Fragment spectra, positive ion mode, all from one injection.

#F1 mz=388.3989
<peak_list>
<pt mz="65.038" rel_int="9"/>
<pt mz="91.054" rel_int="474" assignment="C7H7+"/>
<pt mz="92.057" rel_int="17"/>
<pt mz="296.331" rel_int="407" assignment="C20H42N+ loss of C7H8"/>
<pt mz="297.335" rel_int="28"/>
<pt mz="388.395" rel_int="1000" assignment="C27H50N+ (precursor)"/>
</peak_list>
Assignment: N-Benzyldimethylstearyl ammonium, CCCCCCCCCCCCCCCCCC[N+](C)(C)Cc1ccccc1 or a close isomer (C27H50N, [M]+). Confidence 0.96. Eluted at 12.9 min.
Structure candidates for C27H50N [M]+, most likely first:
- N-Benzyldimethylstearyl ammonium, CCCCCCCCCCCCCCCCCC[N+](C)(C)Cc1ccccc1 96%
- other 4%

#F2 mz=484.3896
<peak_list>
<pt mz="71.087" rel_int="604"/>
<pt mz="72.089" rel_int="160"/>
<pt mz="73.065" rel_int="614" assignment="C4H9O+"/>
<pt mz="85.101" rel_int="248" assignment="C6H13+"/>
<pt mz="89.059" rel_int="1000" assignment="C4H9O2+"/>
<pt mz="91.063" rel_int="122"/>
<pt mz="107.050" rel_int="141" assignment="C7H7O+"/>
<pt mz="133.086" rel_int="979" assignment="C6H13O3+"/>
<pt mz="167.021" rel_int="69"/>
<pt mz="177.113" rel_int="113" assignment="C8H17O4+"/>
<pt mz="221.134" rel_int="96"/>
<pt mz="227.083" rel_int="711"/>
<pt mz="228.090" rel_int="235"/>
<pt mz="298.347" rel_int="36"/>
<pt mz="327.202" rel_int="197" assignment="C14H31O8+"/>
<pt mz="467.360" rel_int="102" assignment="C24H51O8+ loss of NH3"/>
</peak_list>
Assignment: C24H54NO8+; most likely C24H50O8 as [M+NH4]+. No structure assigned. Class: Organooxygen compounds. Confidence 0.93. Eluted at 13.0 min.
Structure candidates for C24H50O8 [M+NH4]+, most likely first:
- CCCCCCCCCCOCCOCCOCCOCCOCCOCCOCCO 30%
- CCCCCC(CCC)COCCOCCOCCOCCOCCOCCOCCO 5%
- CCCCCCCCC(C)OCCOCCOCCOCCOCCOCCOCCO (in silico) 4%
- other 61%

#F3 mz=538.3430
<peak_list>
<pt mz="73.065" rel_int="78" assignment="C4H9O+"/>
<pt mz="135.077" rel_int="92"/>
<pt mz="173.093" rel_int="63"/>
<pt mz="209.117" rel_int="172" assignment="C12H17O3+"/>
<pt mz="215.144" rel_int="144" assignment="C15H19O+"/>
<pt mz="281.176" rel_int="1000" assignment="C16H25O4+"/>
<pt mz="281.269" rel_int="20"/>
<pt mz="282.182" rel_int="54"/>
<pt mz="415.043" rel_int="20"/>
<pt mz="458.329" rel_int="17"/>
<pt mz="478.318" rel_int="46" assignment="C27H44NO6+ loss of C2H4O2"/>
</peak_list>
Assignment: C29H48NO8+; most likely C29H44O8 as [M+NH4]+. No structure assigned. Confidence 0.95. Eluted at 13.1 min.
Structure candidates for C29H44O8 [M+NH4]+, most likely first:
- COCC(C)OCC(O)COc1ccc(C(C)(C)c2ccc(OCC(O)COC(C)COC)cc2)cc1 (in silico) 20%
- other 80%

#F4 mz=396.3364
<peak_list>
<pt mz="71.085" rel_int="306" assignment="C5H11+"/>
<pt mz="73.063" rel_int="75"/>
<pt mz="85.101" rel_int="241" assignment="C6H13+"/>
<pt mz="87.042" rel_int="112"/>
<pt mz="89.059" rel_int="1000" assignment="C4H9O2+"/>
<pt mz="93.068" rel_int="45"/>
<pt mz="130.160" rel_int="32"/>
<pt mz="133.086" rel_int="479" assignment="C6H13O3+"/>
<pt mz="134.104" rel_int="152"/>
<pt mz="135.100" rel_int="74"/>
<pt mz="159.116" rel_int="69" assignment="C12H15+"/>
<pt mz="195.120" rel_int="43"/>
<pt mz="219.086" rel_int="39"/>
<pt mz="240.156" rel_int="41"/>
<pt mz="243.186" rel_int="64"/>
<pt mz="319.182" rel_int="35"/>
<pt mz="379.340" rel_int="34"/>
</peak_list>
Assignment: C20H46NO6+; most likely C20H42O6 as [M+NH4]+. No structure assigned. Class: Organooxygen compounds. Confidence 0.92. Eluted at 13.1 min.
Structure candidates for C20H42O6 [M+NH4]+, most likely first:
- 2-[2-[2-[2-(2-decoxyethoxy)ethoxy]ethoxy]ethoxy]ethanol, CCCCCCCCCCOCCOCCOCCOCCOCCO 14%
- CCCCCCCCC(C)OCCOCCOCCOCCOCCO 13%
- CCCCCCC(C)CCOCCOCCOCCOCCOCCO 4%
- CCCCCCCC(CC)OCCOCCOCCOCCOCCO 3%
- other 66%

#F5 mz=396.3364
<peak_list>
<pt mz="85.101" rel_int="56" assignment="C6H13+"/>
<pt mz="87.044" rel_int="66" assignment="C4H7O2+"/>
<pt mz="89.060" rel_int="570" assignment="C4H9O2+"/>
<pt mz="99.113" rel_int="74"/>
<pt mz="133.087" rel_int="341"/>
<pt mz="147.118" rel_int="23"/>
<pt mz="151.095" rel_int="24"/>
<pt mz="177.111" rel_int="128" assignment="C8H17O4+"/>
<pt mz="195.122" rel_int="83" assignment="C8H19O5+"/>
<pt mz="239.149" rel_int="1000" assignment="C10H23O6+"/>
<pt mz="240.153" rel_int="31"/>
<pt mz="248.207" rel_int="27"/>
<pt mz="273.240" rel_int="30"/>
<pt mz="379.306" rel_int="369" assignment="C20H43O6+ loss of NH3"/>
<pt mz="380.306" rel_int="87"/>
</peak_list>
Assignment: C20H46NO6+; most likely C20H42O6 as [M+NH4]+. No structure assigned. Confidence 0.98. Eluted at 13.1 min.
Structure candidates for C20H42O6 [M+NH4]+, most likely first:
- 2-[2-[2-[2-(2-decoxyethoxy)ethoxy]ethoxy]ethoxy]ethanol, CCCCCCCCCCOCCOCCOCCOCCOCCO 56%
- CCCCC(C)CCCCOCCOCCOCCOCCOCCO 6%
- CCCCCC(CCC)COCCOCCOCCOCCOCCO 4%
- other 34%

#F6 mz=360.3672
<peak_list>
<pt mz="65.038" rel_int="16"/>
<pt mz="91.054" rel_int="1000" assignment="C7H7+"/>
<pt mz="92.057" rel_int="31"/>
<pt mz="268.300" rel_int="602" assignment="C18H38N+ loss of C7H8"/>
<pt mz="269.304" rel_int="72"/>
<pt mz="360.364" rel_int="1000" assignment="C25H46N+ (precursor)"/>
</peak_list>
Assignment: Cetalkonium, CCCCCCCCCCCCCCCC[N+](C)(C)Cc1ccccc1 or a close isomer (C25H46N, [M]+). Confidence 0.97. Eluted at 13.1 min.
Structure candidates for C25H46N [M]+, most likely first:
- Cetalkonium, CCCCCCCCCCCCCCCC[N+](C)(C)Cc1ccccc1 97%
- other 3%

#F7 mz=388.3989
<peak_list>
<pt mz="65.040" rel_int="6"/>
<pt mz="91.054" rel_int="465" assignment="C7H7+"/>
<pt mz="92.058" rel_int="15"/>
<pt mz="296.331" rel_int="400" assignment="C20H42N+ loss of C7H8"/>
<pt mz="297.333" rel_int="37"/>
<pt mz="388.395" rel_int="1000" assignment="C27H50N+ (precursor)"/>
</peak_list>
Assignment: N-Benzyldimethylstearyl ammonium, CCCCCCCCCCCCCCCCCC[N+](C)(C)Cc1ccccc1 or a close isomer (C27H50N, [M]+). Confidence 0.96. Eluted at 13.2 min.
Structure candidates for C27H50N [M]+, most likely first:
- N-Benzyldimethylstearyl ammonium, CCCCCCCCCCCCCCCCCC[N+](C)(C)Cc1ccccc1 96%
- other 4%

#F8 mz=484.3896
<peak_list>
<pt mz="71.084" rel_int="98" assignment="C5H11+"/>
<pt mz="73.065" rel_int="338" assignment="C4H9O+"/>
<pt mz="85.101" rel_int="502" assignment="C6H13+"/>
<pt mz="87.045" rel_int="69" assignment="C4H7O2+"/>
<pt mz="89.059" rel_int="1000" assignment="C4H9O2+"/>
<pt mz="91.075" rel_int="52" assignment="C4H11O2+"/>
<pt mz="113.025" rel_int="23"/>
<pt mz="133.086" rel_int="468" assignment="C6H13O3+"/>
<pt mz="135.080" rel_int="80" assignment="C9H11O+"/>
<pt mz="167.025" rel_int="118"/>
<pt mz="177.111" rel_int="47" assignment="C8H17O4+"/>
<pt mz="178.116" rel_int="52"/>
<pt mz="181.085" rel_int="24"/>
<pt mz="227.083" rel_int="418"/>
<pt mz="327.201" rel_int="60" assignment="C14H31O8+"/>
<pt mz="359.141" rel_int="100"/>
</peak_list>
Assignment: C24H54NO8+; most likely C24H50O8 as [M+NH4]+. No structure assigned. Confidence 0.94. Eluted at 13.2 min.
Structure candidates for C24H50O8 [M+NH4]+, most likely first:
- CCCCCCCCCCOCCOCCOCCOCCOCCOCCOCCO 30%
- CCCCCC(CCC)COCCOCCOCCOCCOCCOCCOCCO 5%
- CCCCCCCCC(C)OCCOCCOCCOCCOCCOCCOCCO (in silico) 4%
- other 61%

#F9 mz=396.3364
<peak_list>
<pt mz="71.086" rel_int="278" assignment="C5H11+"/>
<pt mz="73.064" rel_int="191" assignment="C4H9O+"/>
<pt mz="83.087" rel_int="98"/>
<pt mz="89.060" rel_int="1000" assignment="C4H9O2+"/>
<pt mz="100.112" rel_int="112"/>
<pt mz="133.084" rel_int="162"/>
<pt mz="177.113" rel_int="113" assignment="C8H17O4+"/>
<pt mz="195.121" rel_int="105"/>
<pt mz="201.090" rel_int="107"/>
<pt mz="239.146" rel_int="119"/>
<pt mz="286.341" rel_int="16"/>
</peak_list>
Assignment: C20H46NO6+; most likely C20H42O6 as [M+NH4]+. No structure assigned. Confidence 0.93. Eluted at 13.4 min.
Structure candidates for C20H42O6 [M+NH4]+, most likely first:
- 2-[2-[2-[2-(2-decoxyethoxy)ethoxy]ethoxy]ethoxy]ethanol, CCCCCCCCCCOCCOCCOCCOCCOCCO 52%
- CCCCC(C)CCCCOCCOCCOCCOCCOCCO 6%
- CCCCCCC(C)CCOCCOCCOCCOCCOCCO 5%
- CC(C)CCCCCCCOCCOCCOCCOCCOCCO 4%
- CCCCCC(C)CCCOCCOCCOCCOCCOCCO 4%
- other 29%

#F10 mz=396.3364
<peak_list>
<pt mz="71.087" rel_int="106"/>
<pt mz="85.102" rel_int="119" assignment="C6H13+"/>
<pt mz="87.044" rel_int="30"/>
<pt mz="89.059" rel_int="640" assignment="C4H9O2+"/>
<pt mz="133.086" rel_int="353" assignment="C6H13O3+"/>
<pt mz="134.088" rel_int="21"/>
<pt mz="151.096" rel_int="59" assignment="C6H15O4+"/>
<pt mz="177.112" rel_int="97" assignment="C8H17O4+"/>
<pt mz="183.100" rel_int="41"/>
<pt mz="195.119" rel_int="12"/>
<pt mz="239.149" rel_int="1000" assignment="C10H23O6+"/>
<pt mz="240.157" rel_int="90"/>
<pt mz="355.089" rel_int="45"/>
<pt mz="379.306" rel_int="337" assignment="C20H43O6+ loss of NH3"/>
<pt mz="380.309" rel_int="15"/>
<pt mz="396.332" rel_int="67" assignment="C20H46NO6+ (precursor)"/>
</peak_list>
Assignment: C20H46NO6+; most likely C20H42O6 as [M+NH4]+. No structure assigned. Class: Organooxygen compounds. Confidence 0.99. Eluted at 13.4 min.
Structure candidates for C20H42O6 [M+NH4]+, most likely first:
- 2-[2-[2-[2-(2-decoxyethoxy)ethoxy]ethoxy]ethoxy]ethanol, CCCCCCCCCCOCCOCCOCCOCCOCCO 56%
- CCCCC(C)CCCCOCCOCCOCCOCCOCCO 6%
- CCCCCC(CCC)COCCOCCOCCOCCOCCO 4%
- other 34%

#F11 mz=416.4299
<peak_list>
<pt mz="91.054" rel_int="491" assignment="C7H7+"/>
<pt mz="253.015" rel_int="37"/>
<pt mz="279.923" rel_int="93"/>
<pt mz="324.364" rel_int="607" assignment="C22H46N+ loss of C7H8"/>
<pt mz="338.143" rel_int="49"/>
<pt mz="416.427" rel_int="1000" assignment="C29H54N+ (precursor)"/>
</peak_list>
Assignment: Ion formula C29H54N+; adduct and structure open. Confidence 0.98. Eluted at 13.4 min.
Structure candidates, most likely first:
- N-benzyldocosan-1-amine, CCCCCCCCCCCCCCCCCCCCCCNCc1ccccc1 as [M+H]+ 30%
- benzyl-icosyl-dimethylazanium, CCCCCCCCCCCCCCCCCCCC[N+](C)(C)Cc1ccccc1 as [M]+ 22%
- benzyl-methyl-octadecyl-propylazanium, CCCCCCCCCCCCCCCCCC[N+](C)(CCC)Cc1ccccc1 as [M]+ 8%
- N-benzyl-20-methylhenicosan-1-amine, CC(C)CCCCCCCCCCCCCCCCCCCNCc1ccccc1 as [M+H]+ 8%
- benzyl-dimethyl-(2-methylnonadecyl)azanium, CCCCCCCCCCCCCCCCCC(C)C[N+](C)(C)Cc1ccccc1 as [M]+ 6%
- other 26%

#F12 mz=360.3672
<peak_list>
<pt mz="91.054" rel_int="1000" assignment="C7H7+"/>
<pt mz="92.058" rel_int="37"/>
<pt mz="268.301" rel_int="650" assignment="C18H38N+ loss of C7H8"/>
<pt mz="269.303" rel_int="55"/>
<pt mz="360.363" rel_int="995" assignment="C25H46N+ (precursor)"/>
</peak_list>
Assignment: Cetalkonium, CCCCCCCCCCCCCCCC[N+](C)(C)Cc1ccccc1 or a close isomer (C25H46N, [M]+). Confidence 0.97. Eluted at 13.4 min.
Structure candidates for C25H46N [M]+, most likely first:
- Cetalkonium, CCCCCCCCCCCCCCCC[N+](C)(C)Cc1ccccc1 97%
- other 3%

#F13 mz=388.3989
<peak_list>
<pt mz="91.055" rel_int="381" assignment="C7H7+"/>
<pt mz="92.058" rel_int="10"/>
<pt mz="296.333" rel_int="348" assignment="C20H42N+ loss of C7H8"/>
<pt mz="297.335" rel_int="34"/>
<pt mz="388.395" rel_int="1000" assignment="C27H50N+ (precursor)"/>
</peak_list>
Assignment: N-Benzyldimethylstearyl ammonium, CCCCCCCCCCCCCCCCCC[N+](C)(C)Cc1ccccc1 or a close isomer (C27H50N, [M]+). Confidence 0.96. Eluted at 13.5 min.
Structure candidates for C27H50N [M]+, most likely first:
- N-Benzyldimethylstearyl ammonium, CCCCCCCCCCCCCCCCCC[N+](C)(C)Cc1ccccc1 96%
- other 4%

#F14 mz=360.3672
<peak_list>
<pt mz="91.054" rel_int="945" assignment="C7H7+"/>
<pt mz="92.057" rel_int="20"/>
<pt mz="268.301" rel_int="709" assignment="C18H38N+ loss of C7H8"/>
<pt mz="269.303" rel_int="46"/>
<pt mz="360.363" rel_int="1000" assignment="C25H46N+ (precursor)"/>
</peak_list>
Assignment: Cetalkonium, CCCCCCCCCCCCCCCC[N+](C)(C)Cc1ccccc1 or a close isomer (C25H46N, [M]+). Confidence 0.97. Eluted at 13.7 min.
Structure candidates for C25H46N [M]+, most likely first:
- Cetalkonium, CCCCCCCCCCCCCCCC[N+](C)(C)Cc1ccccc1 97%
- other 3%

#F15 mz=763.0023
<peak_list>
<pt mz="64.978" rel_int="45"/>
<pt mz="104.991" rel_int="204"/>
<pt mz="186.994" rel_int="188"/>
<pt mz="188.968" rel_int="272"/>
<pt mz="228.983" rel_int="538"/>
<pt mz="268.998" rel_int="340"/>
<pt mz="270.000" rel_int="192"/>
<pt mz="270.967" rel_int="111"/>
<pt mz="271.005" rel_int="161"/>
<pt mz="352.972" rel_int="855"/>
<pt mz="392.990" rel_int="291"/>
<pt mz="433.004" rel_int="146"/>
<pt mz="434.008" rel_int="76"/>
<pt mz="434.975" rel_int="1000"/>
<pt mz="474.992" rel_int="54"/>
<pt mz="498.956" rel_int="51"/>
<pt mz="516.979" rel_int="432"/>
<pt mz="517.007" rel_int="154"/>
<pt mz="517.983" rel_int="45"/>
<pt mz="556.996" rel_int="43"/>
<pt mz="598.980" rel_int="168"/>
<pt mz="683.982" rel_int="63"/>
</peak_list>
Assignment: Unknown. Eluted at 13.9 min.

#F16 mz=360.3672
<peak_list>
<pt mz="85.100" rel_int="16"/>
<pt mz="91.053" rel_int="1000" assignment="C7H7+"/>
<pt mz="92.057" rel_int="21"/>
<pt mz="155.066" rel_int="16"/>
<pt mz="268.299" rel_int="546" assignment="C18H38N+ loss of C7H8"/>
<pt mz="269.301" rel_int="35"/>
<pt mz="360.362" rel_int="978" assignment="C25H46N+ (precursor)"/>
</peak_list>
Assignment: Cetalkonium, CCCCCCCCCCCCCCCC[N+](C)(C)Cc1ccccc1 or a close isomer (C25H46N, [M]+). Confidence 0.96. Eluted at 13.9 min.
Structure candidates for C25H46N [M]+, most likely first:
- Cetalkonium, CCCCCCCCCCCCCCCC[N+](C)(C)Cc1ccccc1 96%
- other 4%

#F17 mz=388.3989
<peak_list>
<pt mz="65.038" rel_int="17"/>
<pt mz="91.055" rel_int="580" assignment="C7H7+"/>
<pt mz="92.058" rel_int="7"/>
<pt mz="136.111" rel_int="6"/>
<pt mz="296.332" rel_int="380" assignment="C20H42N+ loss of C7H8"/>
<pt mz="297.336" rel_int="40"/>
<pt mz="388.395" rel_int="1000" assignment="C27H50N+ (precursor)"/>
</peak_list>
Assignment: N-Benzyldimethylstearyl ammonium, CCCCCCCCCCCCCCCCCC[N+](C)(C)Cc1ccccc1 or a close isomer (C27H50N, [M]+). Class: Benzene and substituted derivatives. Confidence 0.96. Eluted at 14.0 min.
Structure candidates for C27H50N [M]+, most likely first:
- N-Benzyldimethylstearyl ammonium, CCCCCCCCCCCCCCCCCC[N+](C)(C)Cc1ccccc1 96%
- other 4%

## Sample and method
Mass spectrometer: 6560 Q-TOF LC/MS
Study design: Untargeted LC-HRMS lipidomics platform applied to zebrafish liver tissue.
This injection: run type: pooled QC
Data set: Lipidomics of zebrafish liver tissues
Accession: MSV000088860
